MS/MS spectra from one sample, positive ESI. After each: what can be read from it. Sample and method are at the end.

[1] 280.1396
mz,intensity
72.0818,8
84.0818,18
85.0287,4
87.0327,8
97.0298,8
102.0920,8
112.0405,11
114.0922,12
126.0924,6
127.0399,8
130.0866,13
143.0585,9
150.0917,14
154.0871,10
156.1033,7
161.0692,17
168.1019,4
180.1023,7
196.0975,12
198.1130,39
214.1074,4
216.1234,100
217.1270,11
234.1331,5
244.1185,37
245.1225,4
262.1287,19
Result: Level 3: related to the [M+H]+ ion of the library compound, CC(C)(C)C(N)C(=O)OCC(=O)C(O)C(O)C(O)CO, with -CH2 (-14.0157 Da). So [M+H]+ of C11H21NO7. Treat the relationship as a lead only. Eluted at 18 s.
Fragment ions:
262.1287: C11H20NO6+ (H2O lost)
244.1185: C11H18NO5+ (2 H2O lost)
216.1234: C10H18NO4+ (CH2O2 + H2O lost)
198.1130: C10H16NO3+ (CH6O4 lost)
196.0975: C10H14NO3+ (CH8O4 lost)
168.1019: C9H14NO2+
156.1033: C8H14NO2+
154.0871: C8H12NO2+
150.0917: C9H12NO+
130.0866: C6H12NO2+
114.0922: C6H12NO+
102.0920: C5H12NO+
97.0298: C5H5O2+
85.0287: C4H5O2+
84.0818: C5H10N+
72.0818: C4H10N+

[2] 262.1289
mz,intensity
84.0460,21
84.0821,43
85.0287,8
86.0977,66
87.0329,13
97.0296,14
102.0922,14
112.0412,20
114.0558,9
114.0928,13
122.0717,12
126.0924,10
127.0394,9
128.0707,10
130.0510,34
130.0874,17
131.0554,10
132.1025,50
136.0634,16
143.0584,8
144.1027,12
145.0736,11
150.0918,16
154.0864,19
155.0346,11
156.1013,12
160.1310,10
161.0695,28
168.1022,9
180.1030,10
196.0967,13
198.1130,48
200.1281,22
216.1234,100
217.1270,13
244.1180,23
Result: The ion is C11H20NO6+. Class: Carboxylic acids and derivatives. Possibly an in-source product of scan 1. Eluted at 19 s.
Fragment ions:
244.1180: C11H18NO5+ (H2O lost)
216.1234: C10H18NO4+ (CH2O2 lost)
200.1281: C10H18NO3+ (CH2O3 lost)
198.1130: C10H16NO3+ (CH2O2 + H2O lost)
196.0967: C10H14NO3+ (CH6O3 lost)
180.1030: C10H14NO2+ (CH6O4 lost)
168.1022: C9H14NO2+ (C2H6O4 lost)
154.0864: C8H12NO2+
150.0918: C9H12NO+
144.1027: C7H14NO2+
132.1025: C6H14NO2+
130.0874: C6H12NO2+
130.0510: C5H8NO3+
128.0707: C6H10NO2+
127.0394: C6H7O3+
126.0924: C7H12NO+
114.0928: C6H12NO+
114.0558: C5H8NO2+
102.0922: C5H12NO+
97.0296: C5H5O2+
86.0977: C5H12N+
85.0287: C4H5O2+
84.0821: C5H10N+

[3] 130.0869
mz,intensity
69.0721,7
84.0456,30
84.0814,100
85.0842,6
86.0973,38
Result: Ion C6H12NO2+, likely [M+H]+ of C6H11NO2; structure open. Class: Carboxylic acids and derivatives. Eluted at 19 s.
Chance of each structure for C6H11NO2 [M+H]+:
Pipecolic acid, O=C(O)C1CCCCN1 (0.19)
N-Methyl-L-proline, CN1CCCC1C(=O)O (0.05)
cycloleucine, NC1(C(=O)O)CCCC1 (0.03)
other (0.73)
Fragment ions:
86.0973: C5H12N+ (CO2 lost)
84.0814: C5H10N+ (CH2O2 lost)
84.0456: C4H6NO+ (C2H6O lost)

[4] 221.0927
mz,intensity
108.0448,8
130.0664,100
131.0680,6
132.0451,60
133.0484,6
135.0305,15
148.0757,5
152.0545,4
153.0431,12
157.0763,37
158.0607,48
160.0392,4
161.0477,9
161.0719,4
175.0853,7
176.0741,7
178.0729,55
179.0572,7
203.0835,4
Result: The ion is C11H13N2O3+. Eluted at 26 s.
Chance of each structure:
2-hydroxy-tryptophan, NC(Cc1c(O)[nH]c2ccccc12)C(=O)O as [M+H]+ (0.15)
Indole-3-pyrubate, O=C(O)C(=O)Cc1c[nH]c2ccccc12 as [M+NH4]+ (0.05)
Oxindolylalanine, NC(CC1C(=O)Nc2ccccc21)C(=O)O as [M+H]+ (0.04)
other (0.76)
Fragment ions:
203.0835: C11H11N2O2+ (H2O lost)
161.0719: C9H9N2O+ (C2H4O2 lost)
158.0607: C10H8NO+ (CH5NO2 lost)
157.0763: C10H9N2+ (CH2O2 + H2O lost)
153.0431: C7H7NO3+•
148.0757: C9H10NO+ (C2H3NO2 lost)
132.0451: C8H6NO+ (C3H7NO2 lost)
130.0664: C9H8N+ (C2H5NO3 lost)
108.0448: C6H6NO+

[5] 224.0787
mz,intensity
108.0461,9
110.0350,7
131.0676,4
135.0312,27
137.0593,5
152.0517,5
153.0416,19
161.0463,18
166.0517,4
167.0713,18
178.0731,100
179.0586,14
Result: Ion C8H10N5O3+, likely [M+H]+ of C8H9N5O3; structure open. Class: Carboxylic acids and derivatives. Eluted at 27 s.
Chance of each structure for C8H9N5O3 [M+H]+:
2-[(6-oxo-1,7-dihydropurin-2-yl)amino]propanoic acid, CC(Nc1nc2nc[nH]c2c(=O)[nH]1)C(=O)O (0.47)
N2-Carboxyethyl-guanine, O=C(O)CCNc1nc2nc[nH]c2c(=O)[nH]1 (0.08)
other (0.45)
Fragment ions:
178.0731: C7H8N5O+ (CH2O2 lost)
161.0463: C7H5N4O+ (CH5NO2 lost)
153.0416: C5H5N4O2+ (C3H5NO lost)
135.0312: C5H3N4O+ (C3H7NO2 lost)
110.0350: C4H4N3O+

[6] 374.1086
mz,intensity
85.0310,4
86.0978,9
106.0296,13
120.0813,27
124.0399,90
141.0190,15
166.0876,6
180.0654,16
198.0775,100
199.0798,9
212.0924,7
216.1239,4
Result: Ion C15H20NO10+, likely [M+H]+ of C15H19NO10; structure open. Class: Organooxygen compounds. Eluted at 29 s.
Chance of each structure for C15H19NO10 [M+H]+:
O=C(OCC(O)COC1OC(C(=O)O)C(O)C(O)C1O)c1cccnc1 (in silico) (0.15)
O=C(OCC(CO)OC1OC(C(=O)O)C(O)C(O)C1O)c1cccnc1 (in silico) (0.06)
other (0.79)
Fragment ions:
212.0924: C10H14NO4+
198.0775: C9H12NO4+
166.0876: C9H12NO2+
141.0190: C6H5O4+
124.0399: C6H6NO2+
120.0813: C8H10N+
106.0296: C6H4NO+
86.0978: C5H12N+

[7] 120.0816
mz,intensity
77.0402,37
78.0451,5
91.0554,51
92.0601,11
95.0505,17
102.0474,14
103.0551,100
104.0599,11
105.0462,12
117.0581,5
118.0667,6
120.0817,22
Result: The ion is C8H10N+. May be an in-source fragment. Eluted at 32 s.
Fragment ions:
120.0817: C8H10N+ precursor
103.0551: C8H7+ (NH3 lost)
102.0474: C8H6+•
91.0554: C7H7+ (CH3N lost)

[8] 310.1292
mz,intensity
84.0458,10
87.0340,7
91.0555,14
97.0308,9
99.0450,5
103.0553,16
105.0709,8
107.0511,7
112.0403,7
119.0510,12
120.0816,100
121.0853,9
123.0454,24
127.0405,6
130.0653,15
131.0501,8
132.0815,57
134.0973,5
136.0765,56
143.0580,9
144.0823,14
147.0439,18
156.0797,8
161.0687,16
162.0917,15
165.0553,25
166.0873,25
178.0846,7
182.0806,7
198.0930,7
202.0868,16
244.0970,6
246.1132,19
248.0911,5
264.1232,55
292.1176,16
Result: The ion is C15H20NO6+. Class: Carboxylic acids and derivatives. Eluted at 32 s.
Fragment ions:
264.1232: C14H18NO4+ (CH2O2 lost)
246.1132: C14H16NO3+ (CH2O2 + H2O lost)
244.0970: C14H14NO3+ (CH6O3 lost)
202.0868: C12H12NO2+
198.0930: C13H12NO+
166.0873: C9H12NO2+
165.0553: C9H9O3+
162.0917: C10H12NO+
147.0439: C9H7O2+
144.0823: C10H10N+
136.0765: C8H10NO+
134.0973: C9H12N+
132.0815: C9H10N+
131.0501: C9H7O+
130.0653: C9H8N+
127.0405: C6H7O3+
123.0454: C7H7O2+
120.0816: C8H10N+
112.0403: C5H6NO2+
105.0709: C8H9+
103.0553: C8H7+
99.0450: C5H7O2+
91.0555: C7H7+
84.0458: C4H6NO+

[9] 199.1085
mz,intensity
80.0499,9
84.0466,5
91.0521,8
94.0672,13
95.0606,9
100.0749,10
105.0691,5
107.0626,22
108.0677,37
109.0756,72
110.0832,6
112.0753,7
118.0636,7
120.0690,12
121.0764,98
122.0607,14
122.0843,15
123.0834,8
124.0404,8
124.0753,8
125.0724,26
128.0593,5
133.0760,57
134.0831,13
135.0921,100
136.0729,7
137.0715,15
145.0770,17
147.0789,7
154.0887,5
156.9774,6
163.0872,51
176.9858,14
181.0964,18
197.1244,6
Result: Ion C9H15N2O3+, likely [M+H]+ of C9H14N2O3; structure open. Class: Diazines. Eluted at 33 s.
Chance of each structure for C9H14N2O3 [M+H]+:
2-Methyl-3-(2',3',4'-trihydroxybutyl)pyrazine, Cc1nccnc1CC(O)C(O)CO (0.36)
4-(6-methylpyrazin-2-yl)butane-1,2,3-triol, Cc1cncc(CC(O)C(O)CO)n1 (0.17)
other (0.47)
Fragment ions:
163.0872: C9H11N2O+ (2 H2O lost)
145.0770: C9H9N2+ (3 H2O lost)
137.0715: C7H9N2O+ (C2H6O2 lost)
135.0921: C8H11N2+ (CH2O2 + H2O lost)
133.0760: C8H9N2+ (CH6O3 lost)
125.0724: C6H9N2O+ (C3H6O2 lost)
124.0404: C6H6NO2+ (C3H9NO lost)
122.0843: C7H10N2+•
122.0607: C7H8NO+ (C2H7NO2 lost)
121.0764: C7H9N2+ (C2H6O3 lost)
120.0690: C7H8N2+•
95.0606: C5H7N2+
80.0499: C5H6N+

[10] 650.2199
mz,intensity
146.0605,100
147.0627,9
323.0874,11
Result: No annotation. Eluted at 34 s.

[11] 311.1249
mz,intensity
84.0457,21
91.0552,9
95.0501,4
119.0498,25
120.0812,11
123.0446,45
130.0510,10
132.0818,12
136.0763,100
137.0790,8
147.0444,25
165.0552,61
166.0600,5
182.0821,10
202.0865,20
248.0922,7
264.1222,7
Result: Level 3: C14H18N2O6 | [M+H]+ | Glutamyltyrosine or isomer | NC(CCC(O)=NC(Cc1ccc(O)cc1)C(=O)O)C(=O)O. Belongs to Organic acids and derivatives / Carboxylic acids and derivatives. Eluted at 35 s.
Fragment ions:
248.0922: C13H14NO4+ (CH5NO2 lost)
202.0865: C12H12NO2+
182.0821: C9H12NO3+
165.0552: C9H9O3+
147.0444: C9H7O2+
136.0763: C8H10NO+
130.0510: C5H8NO3+
123.0446: C7H7O2+
119.0498: C8H7O+
95.0501: C6H7O+
91.0552: C7H7+
84.0457: C4H6NO+

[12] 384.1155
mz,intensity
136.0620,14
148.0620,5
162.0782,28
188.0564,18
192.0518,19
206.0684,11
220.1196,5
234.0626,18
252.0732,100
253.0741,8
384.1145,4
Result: [M+H]+ of S-N6-succinyladenosine (C14H17N5O8); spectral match. O=C(O)CC(Nc1ncnc2c1ncn2C1OC(CO)C(O)C1O)C(=O)O. Class: Nucleosides, nucleotides, and analogues > Purine nucleosides. Eluted at 46 s.
Fragment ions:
384.1145: C14H18N5O8+ precursor
206.0684: C8H8N5O2+
188.0564: C7H10NO5+
162.0782: C7H8N5+

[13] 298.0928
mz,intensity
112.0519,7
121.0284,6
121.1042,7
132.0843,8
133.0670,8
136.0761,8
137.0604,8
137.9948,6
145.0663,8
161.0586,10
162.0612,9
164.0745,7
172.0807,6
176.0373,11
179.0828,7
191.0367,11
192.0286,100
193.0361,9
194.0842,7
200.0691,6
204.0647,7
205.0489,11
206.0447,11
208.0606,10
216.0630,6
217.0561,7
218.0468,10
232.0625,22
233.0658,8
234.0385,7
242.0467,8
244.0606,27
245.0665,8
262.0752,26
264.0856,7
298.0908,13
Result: Ion formula probably C13H16NO7+. Eluted at 52 s.
Chance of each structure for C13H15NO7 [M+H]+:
CCOC(=O)CCCc1ncc(O)c(C(=O)O)c1C(=O)O (0.07)
COC(=O)CCc1ncc(O)c(C(=O)OC)c1C(=O)OC (0.04)
other (0.89)
Fragment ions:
298.0908: C13H16NO7+ precursor
244.0606: C13H10NO4+ (3 H2O lost)
232.0625: C12H10NO4+ (CH6O3 lost)
218.0468: C11H8NO4+ (C2H8O3 lost)
208.0606: C10H10NO4+ (C3H6O3 lost)
206.0447: C10H8NO4+ (C3H8O3 lost)
193.0361: C6H9O7+
145.0663: C10H9O+
137.0604: C8H9O2+
136.0761: C8H10NO+
121.0284: C7H5O2+

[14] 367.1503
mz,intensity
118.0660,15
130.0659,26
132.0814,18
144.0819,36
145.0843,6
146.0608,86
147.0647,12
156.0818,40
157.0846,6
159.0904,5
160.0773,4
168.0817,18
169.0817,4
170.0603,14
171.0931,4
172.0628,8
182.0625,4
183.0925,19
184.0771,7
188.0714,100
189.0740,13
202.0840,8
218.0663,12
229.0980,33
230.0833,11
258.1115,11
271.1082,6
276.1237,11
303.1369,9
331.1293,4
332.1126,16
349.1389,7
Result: Level 2: 1-beta-D-Glucopyranosyl-L-tryptophan | C17H22N2O7 | [M+H]+ | c12ccccc1c(CC(N)C(=O)O)cn2C1OC(CO)C(O)C(O)C1O. Belongs to Nucleosides, nucleotides, and analogues / Nucleoside and nucleotide analogues. Eluted at 56 s.
Fragment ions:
303.1369: C16H19N2O4+ (CH2O2 + H2O lost)
276.1237: C15H18NO4+ (C2H5NO3 lost)
258.1115: C12H18O6+•
230.0833: C13H12NO3+
229.0980: C13H13N2O2+
218.0663: C8H12NO6+
188.0714: C11H10NO2+
184.0771: C12H10NO+
183.0925: C12H11N2+
170.0603: C11H8NO+
168.0817: C12H10N+
160.0773: C10H10NO+
156.0818: C11H10N+
146.0608: C9H8NO+
144.0819: C10H10N+
132.0814: C9H10N+
130.0659: C9H8N+ indolylmethyl (quinolinium)
118.0660: C8H8N+

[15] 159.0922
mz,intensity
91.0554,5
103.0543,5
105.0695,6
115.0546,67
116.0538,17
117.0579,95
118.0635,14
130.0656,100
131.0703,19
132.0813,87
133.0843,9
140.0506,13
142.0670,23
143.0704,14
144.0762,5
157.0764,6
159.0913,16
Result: Ion C10H11N2+, likely [M+H]+ of C10H10N2; structure open. Class: Indoles and derivatives. Eluted at 61 s.
Chance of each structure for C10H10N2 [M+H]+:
1,2,3,4-tetrahydropyrrolo[2,3-b]indole, c1ccc2c3c([nH]c2c1)NCC3 (0.39)
3-(aziridin-2-yl)-1H-indole, c1ccc2c(C3CN3)c[nH]c2c1 (0.10)
2-(1H-indol-3-yl)ethanimine, N=CCc1c[nH]c2ccccc12 (0.06)
other (0.45)
Fragment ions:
159.0913: C10H11N2+ precursor
132.0813: C9H10N+ (HCN lost)
130.0656: C9H8N+ (CH3N lost)
117.0579: C8H7N+•
115.0546: C9H7+ (CH4N2 lost)
105.0695: C8H9+ (C2H2N2 lost)
103.0543: C8H7+ (C2H4N2 lost)
91.0554: C7H7+ (C3H4N2 lost)

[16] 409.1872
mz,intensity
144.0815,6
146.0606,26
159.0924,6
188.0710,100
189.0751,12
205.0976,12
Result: The ion is C22H25N4O4+. Class: Indoles and derivatives. Eluted at 61 s.
Chance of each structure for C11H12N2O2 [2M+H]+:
Tryptophan, NC(Cc1c[nH]c2ccccc12)C(=O)O (0.30)
other (0.70)
Fragment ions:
205.0976: C11H13N2O2+
188.0710: C11H10NO2+
159.0924: C10H11N2+
146.0606: C9H8NO+
144.0815: C10H10N+

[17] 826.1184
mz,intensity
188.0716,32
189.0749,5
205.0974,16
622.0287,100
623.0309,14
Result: Unknown. Eluted at 61 s.

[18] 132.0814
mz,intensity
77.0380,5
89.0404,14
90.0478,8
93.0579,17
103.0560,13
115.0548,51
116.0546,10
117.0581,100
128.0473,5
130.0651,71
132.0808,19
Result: The ion is C9H10N+. May be an in-source fragment. Possibly an in-source product of scan 15. Eluted at 62 s.
Fragment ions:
132.0808: C9H10N+ precursor
117.0581: C8H7N+•
115.0548: C9H7+ (NH3 lost)
93.0579: C6H7N+•
77.0380: C6H5+ (C3H5N lost)

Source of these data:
Sample origin: Ceratotherium simum simum
MS platform: maXis
Study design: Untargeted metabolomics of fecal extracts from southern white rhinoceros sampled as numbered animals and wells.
Material: feces
Method: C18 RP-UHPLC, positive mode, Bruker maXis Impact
Extract: methanol
Project: SD Zoo - TheWilds - Maxis
